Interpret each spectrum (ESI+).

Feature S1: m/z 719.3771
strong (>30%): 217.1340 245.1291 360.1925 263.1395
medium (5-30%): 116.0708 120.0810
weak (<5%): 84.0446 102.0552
The ion is C38H51N6O8+. Retention time: 123 s.
Assigned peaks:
m/z 116.0708 C5H10NO2+
m/z 120.0810 C8H10N+
m/z 217.1340 C13H17N2O+
m/z 245.1291 C14H17N2O2+
m/z 263.1395 C14H19N2O3+
m/z 360.1925 C19H26N3O4+

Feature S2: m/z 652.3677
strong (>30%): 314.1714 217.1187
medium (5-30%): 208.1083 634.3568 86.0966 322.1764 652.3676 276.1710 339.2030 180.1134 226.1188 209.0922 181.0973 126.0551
Likely formula C30H49N7O9 ([M+H]+, ion C30H50N7O9+). Retention time: 126 s.
Assigned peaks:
m/z 86.0966 C5H12N+
m/z 126.0551 C6H8NO2+
m/z 180.1134 C9H14N3O+
m/z 181.0973 C9H13N2O2+
m/z 208.1083 C10H14N3O2+
m/z 209.0922 C10H13N2O3+
m/z 217.1187 C9H17N2O4+
m/z 226.1188 C10H16N3O3+
m/z 276.1710 C15H22N3O2+
m/z 634.3568 C30H48N7O8+ loss of H2O
m/z 652.3676 precursor
Chance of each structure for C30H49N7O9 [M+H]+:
CC(C)CC(NC(=O)C1CCCN1C(=O)C(N)CCC(N)=O)C(=O)N1CCCC1C(=O)N1CCCC1C(=O)NC(C(=O)O)C(C)O (in silico): 0.16
not listed: 0.84

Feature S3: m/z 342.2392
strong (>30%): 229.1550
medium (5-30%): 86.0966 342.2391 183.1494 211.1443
[M+H]+, C17H31N3O4, CCC(C)C(N)C(=O)N1CCCC1C(=O)NC(C(=O)O)C(C)CC, diprotin A [level 2] No standard was run, so an isomer is possible. Retention time: 130 s.
Assigned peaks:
m/z 86.0966 C5H12N+
m/z 183.1494 C10H19N2O+
m/z 211.1443 C11H19N2O2+
m/z 229.1550 C11H21N2O3+
m/z 342.2391 precursor

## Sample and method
Source: Bacillus subtilis
Instrument: Q Exactive
Study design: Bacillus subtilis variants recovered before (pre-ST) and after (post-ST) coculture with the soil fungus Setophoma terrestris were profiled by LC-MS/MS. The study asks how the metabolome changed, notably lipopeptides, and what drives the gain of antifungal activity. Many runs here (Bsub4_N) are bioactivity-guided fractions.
Title: Bacillus-Fungus interaction IV
Keywords: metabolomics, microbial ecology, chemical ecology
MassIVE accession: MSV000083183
